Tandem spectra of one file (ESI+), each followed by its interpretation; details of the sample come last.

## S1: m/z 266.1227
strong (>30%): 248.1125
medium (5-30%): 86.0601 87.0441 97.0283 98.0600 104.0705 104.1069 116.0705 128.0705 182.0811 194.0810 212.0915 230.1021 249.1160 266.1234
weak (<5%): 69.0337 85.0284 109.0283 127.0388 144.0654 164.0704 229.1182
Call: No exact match. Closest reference: a known compound, O=CC(NCC(O)C(O)CO)C(O)C(O)C(O)CO ([M+H]+ 284.1340), shifted by -18.0106 (-H2O). Ion formula C10H20NO7+. The scaffold is a hypothesis. Retention time: 0.3 min.
Assigned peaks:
266.1234 C10H20NO7+ (precursor)
248.1125 C10H18NO6+
230.1021 C10H16NO5+
212.0915 C10H14NO4+
194.0810 C10H12NO3+
182.0811 C9H12NO3+
164.0704 C9H10NO2+
144.0654 C6H10NO3+
128.0705 C6H10NO2+
127.0388 C6H7O3+
116.0705 C5H10NO2+
109.0283 C6H5O2+
104.0705 C4H10NO2+
98.0600 C5H8NO+
97.0283 C5H5O2+
87.0441 C4H7O2+
86.0601 C4H8NO+
85.0284 C4H5O2+
69.0337 C4H5O+

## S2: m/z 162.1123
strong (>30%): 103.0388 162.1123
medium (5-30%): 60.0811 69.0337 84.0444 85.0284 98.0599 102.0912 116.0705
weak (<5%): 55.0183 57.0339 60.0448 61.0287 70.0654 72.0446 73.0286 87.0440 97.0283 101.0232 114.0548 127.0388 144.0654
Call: The ion is C7H16NO3+. (p = 1.00). Retention time: 0.3 min.
Assigned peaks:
162.1123 C7H16NO3+ (precursor)
116.0705 C5H10NO2+
114.0548 C5H8NO2+
103.0388 C4H7O3+
102.0912 C5H12NO+
98.0599 C5H8NO+
87.0440 C4H7O2+
85.0284 C4H5O2+
84.0444 C4H6NO+
73.0286 C3H5O2+
72.0446 C3H6NO+
70.0654 C4H8N+
69.0337 C4H5O+
61.0287 C2H5O2+
60.0811 C3H10N+
60.0448 C2H6NO+
57.0339 C3H5O+
55.0183 C3H3O+

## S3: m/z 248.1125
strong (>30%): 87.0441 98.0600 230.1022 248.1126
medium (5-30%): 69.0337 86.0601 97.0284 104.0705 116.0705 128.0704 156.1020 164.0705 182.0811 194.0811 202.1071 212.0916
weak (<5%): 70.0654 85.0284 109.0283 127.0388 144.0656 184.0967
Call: The ion is C10H18NO6+. Likely class: Carboxylic acids and derivatives. (p = 1.00). Retention time: 0.3 min.
Assigned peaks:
248.1126 C10H18NO6+ (precursor)
230.1022 C10H16NO5+
212.0916 C10H14NO4+
202.1071 C9H16NO4+
194.0811 C10H12NO3+
184.0967 C9H14NO3+
182.0811 C9H12NO3+
164.0705 C9H10NO2+
156.1020 C8H14NO2+
144.0656 C6H10NO3+
128.0704 C6H10NO2+
127.0388 C6H7O3+
116.0705 C5H10NO2+
109.0283 C6H5O2+
104.0705 C4H10NO2+
98.0600 C5H8NO+
97.0284 C5H5O2+
87.0441 C4H7O2+
86.0601 C4H8NO+
85.0284 C4H5O2+
70.0654 C4H8N+
69.0337 C4H5O+

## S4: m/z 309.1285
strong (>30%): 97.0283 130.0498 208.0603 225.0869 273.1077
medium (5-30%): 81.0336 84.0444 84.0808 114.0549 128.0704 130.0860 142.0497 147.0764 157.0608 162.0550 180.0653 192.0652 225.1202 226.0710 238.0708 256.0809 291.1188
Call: Likely formula C11H20N2O8 ([M+H]+, ion C11H21N2O8+). Likely class: Carboxylic acids and derivatives. (p = 0.99). Retention time: 0.3 min.
Chance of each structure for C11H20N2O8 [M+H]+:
45% NC(=O)CCC(NCC(=O)C(O)C(O)C(O)CO)C(=O)O
3% NC(=O)CCC(NC(C=O)C(O)C(O)C(O)CO)C(=O)O (in silico)
52% none of these
Assigned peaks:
291.1188 C11H19N2O7+
273.1077 C11H17N2O6+
256.0809 C11H14NO6+
238.0708 C11H12NO5+
226.0710 C10H12NO5+
225.0869 C10H13N2O4+
208.0603 C10H10NO4+
192.0652 C10H10NO3+
180.0653 C9H10NO3+
162.0550 C9H8NO2+
157.0608 C6H9N2O3+
147.0764 C5H11N2O3+
142.0497 C6H8NO3+
130.0860 C6H12NO2+
130.0498 C5H8NO3+
128.0704 C6H10NO2+
114.0549 C5H8NO2+
97.0283 C5H5O2+
84.0808 C5H10N+
84.0444 C4H6NO+
81.0336 C5H5O+

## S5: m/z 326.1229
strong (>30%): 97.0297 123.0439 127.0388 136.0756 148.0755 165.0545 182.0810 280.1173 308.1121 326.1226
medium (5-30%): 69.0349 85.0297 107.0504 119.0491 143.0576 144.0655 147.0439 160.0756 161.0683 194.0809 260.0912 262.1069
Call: The ion is C15H20NO7+. Likely class: Carboxylic acids and derivatives. (p = 1.00). Retention time: 0.4 min.
Assigned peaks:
326.1226 C15H20NO7+ (precursor)
308.1121 C15H18NO6+
280.1173 C14H18NO5+
262.1069 C14H16NO4+
260.0912 C14H14NO4+
194.0809 C10H12NO3+
182.0810 C9H12NO3+
165.0545 C9H9O3+
160.0756 C10H10NO+
148.0755 C9H10NO+
147.0439 C9H7O2+
144.0655 C6H10NO3+
136.0756 C8H10NO+
127.0388 C6H7O3+
123.0439 C7H7O2+
119.0491 C8H7O+

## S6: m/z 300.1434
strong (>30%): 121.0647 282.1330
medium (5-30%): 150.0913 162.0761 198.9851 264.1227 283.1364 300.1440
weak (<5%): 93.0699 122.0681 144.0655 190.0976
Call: Likely formula C14H21NO6 ([M+H]+, ion C14H22NO6+). (p = 0.99). Retention time: 0.4 min.
Chance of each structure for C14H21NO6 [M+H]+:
6% Oc1ccc(CCNCC2(O)OCC(O)C(O)C2O)cc1 (in silico)
5% OCC1OC(O)(CNCCc2ccc(O)cc2)C(O)C1O (in silico)
89% none of these
Assigned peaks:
300.1440 C14H22NO6+ (precursor)
282.1330 C14H20NO5+
264.1227 C14H18NO4+
162.0761 C6H12NO4+
150.0913 C9H12NO+
144.0655 C6H10NO3+
121.0647 C8H9O+

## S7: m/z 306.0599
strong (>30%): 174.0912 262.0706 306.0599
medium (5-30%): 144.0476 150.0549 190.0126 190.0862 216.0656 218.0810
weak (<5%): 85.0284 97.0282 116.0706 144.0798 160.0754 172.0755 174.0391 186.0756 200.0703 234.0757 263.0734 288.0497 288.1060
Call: Best formula C14H11NO7 as [M+H]+; not identified further. Retention time: 0.4 min.
Assigned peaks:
306.0599 C14H12NO7+ (precursor)
262.0706 C13H12NO5+
234.0757 C12H12NO4+
218.0810 C12H12NO3+
216.0656 C12H10NO3+
200.0703 C12H10NO2+
190.0862 C11H12NO2+
174.0912 C11H12NO+
174.0391 C6H8NO5+
172.0755 C11H10NO+
150.0549 C8H8NO2+
144.0798 C10H10N+

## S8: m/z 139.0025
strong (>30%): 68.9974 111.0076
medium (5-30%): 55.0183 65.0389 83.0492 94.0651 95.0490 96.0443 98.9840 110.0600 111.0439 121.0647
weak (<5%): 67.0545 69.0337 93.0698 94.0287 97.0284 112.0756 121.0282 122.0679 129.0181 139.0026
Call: The ion is C6H3O4+. (p = 0.99). Retention time: 0.4 min.
Chance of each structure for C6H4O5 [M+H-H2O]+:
12% 4-hydroxy-6-oxopyran-3-carboxylic acid, O=C(O)c1coc(=O)cc1O
9% 2-hydroxy-6-oxopyran-4-carboxylic acid, O=C(O)c1cc(O)oc(=O)c1
8% 4-hydroxy-6-oxopyran-2-carboxylic acid, O=C(O)c1cc(O)cc(=O)o1
71% none of these
Assigned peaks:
139.0026 C6H3O4+ (precursor)
111.0076 C5H3O3+
68.9974 C3HO2+
55.0183 C3H3O+

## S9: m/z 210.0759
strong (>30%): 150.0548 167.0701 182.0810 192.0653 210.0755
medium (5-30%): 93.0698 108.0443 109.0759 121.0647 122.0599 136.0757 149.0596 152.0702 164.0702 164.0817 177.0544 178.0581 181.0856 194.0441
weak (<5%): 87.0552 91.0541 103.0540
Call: Likely formula C10H11NO4 ([M+H]+, ion C10H12NO4+). (p = 0.83). Retention time: 0.4 min.
Assigned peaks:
210.0755 C10H12NO4+ (precursor)
194.0441 C9H8NO4+
192.0653 C10H10NO3+
182.0810 C9H12NO3+
167.0701 C9H11O3+
164.0702 C9H10NO2+
152.0702 C8H10NO2+
150.0548 C8H8NO2+
149.0596 C9H9O2+
136.0757 C8H10NO+
122.0599 C7H8NO+
121.0647 C8H9O+
108.0443 C6H6NO+
103.0540 C8H7+
93.0698 C7H9+
91.0541 C7H7+

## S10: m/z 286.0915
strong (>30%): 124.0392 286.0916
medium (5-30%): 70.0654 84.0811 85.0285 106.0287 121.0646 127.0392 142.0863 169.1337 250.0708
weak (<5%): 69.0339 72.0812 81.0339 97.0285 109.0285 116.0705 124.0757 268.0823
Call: The ion is C12H16NO7+. (p = 1.00). Retention time: 0.5 min.
Assigned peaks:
286.0916 C12H16NO7+ (precursor)
268.0823 C12H14NO6+
250.0708 C12H12NO5+
142.0863 C7H12NO2+
127.0392 C6H7O3+
124.0392 C6H6NO2+
121.0646 C8H9O+
106.0287 C6H4NO+
97.0285 C5H5O2+
85.0285 C4H5O2+
84.0811 C5H10N+
72.0812 C4H10N+
70.0654 C4H8N+

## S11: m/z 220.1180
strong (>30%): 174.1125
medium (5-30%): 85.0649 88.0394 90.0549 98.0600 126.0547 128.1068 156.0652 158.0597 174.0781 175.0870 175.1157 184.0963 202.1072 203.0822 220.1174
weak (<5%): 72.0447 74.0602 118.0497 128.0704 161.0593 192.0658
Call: Likely formula C9H17NO5 ([M+H]+, ion C9H18NO5+). Likely class: Carboxylic acids and derivatives. (p = 0.97). Retention time: 0.5 min.
Assigned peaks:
220.1174 C9H18NO5+ (precursor)
202.1072 C9H16NO4+
184.0963 C9H14NO3+
174.1125 C8H16NO3+
156.0652 C7H10NO3+
128.1068 C7H14NO+
128.0704 C6H10NO2+
126.0547 C6H8NO2+
98.0600 C5H8NO+
90.0549 C3H8NO2+
88.0394 C3H6NO2+
85.0649 C5H9O+
74.0602 C3H8NO+
72.0447 C3H6NO+

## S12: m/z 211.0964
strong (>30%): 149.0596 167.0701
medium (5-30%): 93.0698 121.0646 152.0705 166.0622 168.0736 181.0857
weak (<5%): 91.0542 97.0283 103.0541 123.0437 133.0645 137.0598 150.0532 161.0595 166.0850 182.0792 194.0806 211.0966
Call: The ion is C11H15O4+. (p = 1.00). Retention time: 0.5 min.
Assigned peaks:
211.0966 C11H15O4+ (precursor)
181.0857 C10H13O3+
167.0701 C9H11O3+
161.0595 C10H9O2+
149.0596 C9H9O2+
121.0646 C8H9O+
93.0698 C7H9+
91.0542 C7H7+

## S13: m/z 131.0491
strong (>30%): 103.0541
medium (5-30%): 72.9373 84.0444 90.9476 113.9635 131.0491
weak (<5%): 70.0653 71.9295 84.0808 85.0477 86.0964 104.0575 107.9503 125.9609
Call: The ion is C9H7O+. (p = 1.00). Retention time: 0.5 min.
Chance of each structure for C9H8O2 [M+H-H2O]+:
14% Cinnamic acid, O=C(O)C=Cc1ccccc1
86% none of these
Assigned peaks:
131.0491 C9H7O+ (precursor)
103.0541 C8H7+

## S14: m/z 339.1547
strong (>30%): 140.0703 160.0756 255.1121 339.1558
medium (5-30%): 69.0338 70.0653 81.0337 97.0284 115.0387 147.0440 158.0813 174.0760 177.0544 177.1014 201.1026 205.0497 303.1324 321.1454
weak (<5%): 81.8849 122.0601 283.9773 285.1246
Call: Likely formula C16H22N2O6 ([M+H]+, ion C16H23N2O6+). (p = 0.98). Retention time: 0.5 min.
Chance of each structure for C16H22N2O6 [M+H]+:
19% Desoxyfructo-serotonin, O=C(CNCCc1c[nH]c2ccc(O)cc12)C(O)C(O)C(O)CO
12% O=CC(NCCc1c[nH]c2ccc(O)cc12)C(O)C(O)C(O)CO (in silico)
3% Oc1ccc2[nH]cc(CCNCC3(O)OCC(O)C(O)C3O)c2c1
66% none of these
Assigned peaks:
339.1558 C16H23N2O6+ (precursor)
321.1454 C16H21N2O5+
255.1121 C15H15N2O2+
205.0497 C11H9O4+
201.1026 C12H13N2O+
177.1014 C10H13N2O+
177.0544 C10H9O3+
174.0760 C7H12NO4+
160.0756 C10H10NO+
158.0813 C7H12NO3+
147.0440 C9H7O2+
140.0703 C7H10NO2+
122.0601 C7H8NO+
115.0387 C5H7O3+
97.0284 C5H5O2+
81.0337 C5H5O+
70.0653 C4H8N+
69.0338 C4H5O+

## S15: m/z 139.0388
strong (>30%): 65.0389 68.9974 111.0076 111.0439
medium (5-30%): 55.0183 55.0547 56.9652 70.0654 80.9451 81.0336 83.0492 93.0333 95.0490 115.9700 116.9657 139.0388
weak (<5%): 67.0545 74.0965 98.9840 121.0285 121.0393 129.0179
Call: The ion is C7H7O3+. (p = 1.00). Retention time: 0.6 min.
Assigned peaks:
139.0388 C7H7O3+ (precursor)
121.0285 C7H5O2+
111.0439 C6H7O2+
111.0076 C5H3O3+
95.0490 C6H7O+
93.0333 C6H5O+
83.0492 C5H7O+
81.0336 C5H5O+
68.9974 C3HO2+
67.0545 C5H7+
65.0389 C5H5+
55.0547 C4H7+
55.0183 C3H3O+

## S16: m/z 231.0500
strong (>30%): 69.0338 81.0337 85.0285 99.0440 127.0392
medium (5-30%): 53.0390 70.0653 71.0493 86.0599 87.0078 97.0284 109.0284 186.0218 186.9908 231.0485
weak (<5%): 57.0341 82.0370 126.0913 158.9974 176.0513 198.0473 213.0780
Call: The ion is C9H11O7+. (p = 0.99). Retention time: 0.6 min.
Chance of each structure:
44% O=C(O)CC(=O)OCC1OC(O)C(O)C(O)C1O as [M+H-2H2O]+
5% O=C1CC(=O)OC2C(O)C(O)OC(CO1)C2O as [M+H-H2O]+
51% none of these
Assigned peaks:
231.0485 C9H11O7+ (precursor)
127.0392 C6H7O3+
109.0284 C6H5O2+
99.0440 C5H7O2+
97.0284 C5H5O2+
87.0078 C3H3O3+
85.0285 C4H5O2+
81.0337 C5H5O+
71.0493 C4H7O+
69.0338 C4H5O+
53.0390 C4H5+

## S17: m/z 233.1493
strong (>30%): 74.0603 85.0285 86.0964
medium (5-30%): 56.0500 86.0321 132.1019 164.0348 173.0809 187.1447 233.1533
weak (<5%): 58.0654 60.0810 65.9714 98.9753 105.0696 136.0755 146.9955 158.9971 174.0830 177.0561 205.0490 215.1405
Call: Likely formula C10H20N2O4 ([M+H]+, ion C10H21N2O4+). Likely class: Carboxylic acids and derivatives. (p = 0.98). Retention time: 0.6 min.
Assigned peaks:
187.1447 C9H19N2O2+
173.0809 C8H13O4+
132.1019 C6H14NO2+
86.0964 C5H12N+
85.0285 C4H5O2+
74.0603 C3H8NO+
60.0810 C3H10N+
56.0500 C3H6N+

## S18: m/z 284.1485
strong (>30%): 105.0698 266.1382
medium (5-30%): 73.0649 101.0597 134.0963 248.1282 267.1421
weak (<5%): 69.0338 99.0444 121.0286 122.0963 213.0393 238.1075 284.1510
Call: Likely formula C14H21NO5 ([M+H]+, ion C14H22NO5+). (p = 0.97). Retention time: 0.7 min.
Chance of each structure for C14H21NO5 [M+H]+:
14% 3,4,5,6-tetrahydroxy-2-(2-phenylethylamino)hexanal, O=CC(NCCc1ccccc1)C(O)C(O)C(O)CO
5% OCC1OC(O)(CNCCc2ccccc2)C(O)C1O (in silico)
5% OC1COC(O)(CNCCc2ccccc2)C(O)C1O (in silico)
3% OCC1(O)OC(CNCCc2ccccc2)C(O)C1O
73% none of these
Assigned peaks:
284.1510 C14H22NO5+ (precursor)
266.1382 C14H20NO4+
248.1282 C14H18NO3+
134.0963 C9H12N+
121.0286 C7H5O2+
105.0698 C8H9+
101.0597 C5H9O2+
73.0649 C4H9O+

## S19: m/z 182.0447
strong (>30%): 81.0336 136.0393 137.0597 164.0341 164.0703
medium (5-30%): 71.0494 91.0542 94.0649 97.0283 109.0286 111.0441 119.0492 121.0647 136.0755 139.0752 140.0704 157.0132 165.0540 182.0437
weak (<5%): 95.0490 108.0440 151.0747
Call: Likely formula C8H7NO4 ([M+H]+, ion C8H8NO4+). (p = 0.94). Retention time: 0.7 min.
Chance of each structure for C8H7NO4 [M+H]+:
9% O=C1Nc2ccc(O)cc2OC1O
4% DIBOA, O=C1C(O)Oc2ccccc2N1O
87% none of these
Assigned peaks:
182.0437 C8H8NO4+ (precursor)
164.0341 C8H6NO3+
136.0393 C7H6NO2+
111.0441 C6H7O2+
109.0286 C6H5O2+
108.0440 C6H6NO+
97.0283 C5H5O2+
95.0490 C6H7O+
94.0649 C6H8N+
91.0542 C7H7+
81.0336 C5H5O+

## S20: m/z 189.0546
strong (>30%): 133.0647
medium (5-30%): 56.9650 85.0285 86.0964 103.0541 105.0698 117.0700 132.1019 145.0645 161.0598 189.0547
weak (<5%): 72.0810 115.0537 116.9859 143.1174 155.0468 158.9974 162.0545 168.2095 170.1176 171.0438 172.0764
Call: The ion is best explained as C11H9O3+. Retention time: 0.7 min.
Assigned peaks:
189.0547 C11H9O3+ (precursor)
171.0438 C11H7O2+
161.0598 C10H9O2+
145.0645 C10H9O+
133.0647 C9H9O+
117.0700 C9H9+
115.0537 C9H7+
105.0698 C8H9+
103.0541 C8H7+
85.0285 C4H5O2+

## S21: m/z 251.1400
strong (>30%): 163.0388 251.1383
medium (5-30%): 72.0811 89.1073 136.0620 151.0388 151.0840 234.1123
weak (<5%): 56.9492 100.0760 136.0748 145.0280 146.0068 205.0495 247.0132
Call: [M+H]+ of C13H18N2O3: Caffeoyl putrescin, NCCCCNC(=O)C=Cc1ccc(O)c(O)c1. (p = 0.97). Retention time: 0.7 min.
Chance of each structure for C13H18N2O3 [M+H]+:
97% Caffeoyl putrescin, NCCCCNC(=O)C=Cc1ccc(O)c(O)c1
3% none of these
Assigned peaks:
251.1383 C13H19N2O3+ (precursor)
234.1123 C13H16NO3+
163.0388 C9H7O3+ caffeoyl acylium
151.0388 C8H7O3+
100.0760 C5H10NO+
89.1073 C4H13N2+ (*NCCCCN)
72.0811 C4H10N+ (*CCCCN)

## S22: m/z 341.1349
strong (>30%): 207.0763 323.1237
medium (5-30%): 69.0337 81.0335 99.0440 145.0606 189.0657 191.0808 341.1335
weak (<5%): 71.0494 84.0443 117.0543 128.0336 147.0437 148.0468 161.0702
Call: Likely formula C15H20N2O7 ([M+H]+, ion C15H21N2O7+). (p = 0.95). Retention time: 0.7 min.
Assigned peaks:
341.1335 C15H21N2O7+ (precursor)
323.1237 C15H19N2O6+
207.0763 C10H11N2O3+
191.0808 C10H11N2O2+
189.0657 C10H9N2O2+
147.0437 C9H7O2+
145.0606 C5H9N2O3+
128.0336 C5H6NO3+
99.0440 C5H7O2+
84.0443 C4H6NO+
81.0335 C5H5O+
69.0337 C4H5O+

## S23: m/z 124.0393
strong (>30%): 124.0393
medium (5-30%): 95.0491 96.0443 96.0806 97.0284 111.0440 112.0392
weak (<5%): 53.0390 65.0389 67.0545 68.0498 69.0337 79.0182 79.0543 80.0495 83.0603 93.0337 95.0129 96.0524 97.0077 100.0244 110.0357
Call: The ion is C6H6NO2+. (p = 1.00). Retention time: 0.8 min.
Assigned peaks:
124.0393 C6H6NO2+ (precursor)
97.0284 C5H5O2+
96.0443 C5H6NO+
80.0495 C5H6N+
69.0337 C4H5O+
68.0498 C4H6N+
65.0389 C5H5+

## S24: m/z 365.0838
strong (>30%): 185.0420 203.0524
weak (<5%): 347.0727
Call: Likely formula C15H18O9 ([M+Na]+, ion C15H18NaO9+). (p = 0.98). Retention time: 1.0 min.
Assigned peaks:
203.0524 C6H12NaO6+
185.0420 C6H10NaO5+

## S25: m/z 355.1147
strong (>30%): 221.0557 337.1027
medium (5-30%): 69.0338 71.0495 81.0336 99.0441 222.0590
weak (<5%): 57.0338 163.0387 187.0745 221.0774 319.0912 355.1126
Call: Likely formula C15H18N2O8 ([M+H]+, ion C15H19N2O8+). (p = 0.96). Retention time: 1.0 min.
Assigned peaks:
355.1126 C15H19N2O8+ (precursor)
337.1027 C15H17N2O7+
221.0557 C10H9N2O4+
99.0441 C5H7O2+
81.0336 C5H5O+
71.0495 C4H7O+
69.0338 C4H5O+

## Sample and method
Source given for the study: C57BL/6N
MS platform: Q Exactive
Study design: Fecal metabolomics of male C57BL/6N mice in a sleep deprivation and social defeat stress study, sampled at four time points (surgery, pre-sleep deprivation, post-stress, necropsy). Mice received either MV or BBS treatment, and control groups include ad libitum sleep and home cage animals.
Latitude and longitude as deposited: 42.06 N, 87.67 W
Method: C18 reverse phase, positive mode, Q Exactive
Material: rodent bedding
Extract: methanol-water (1:1)
Time: post stress
Title: ONR Primary - Stool
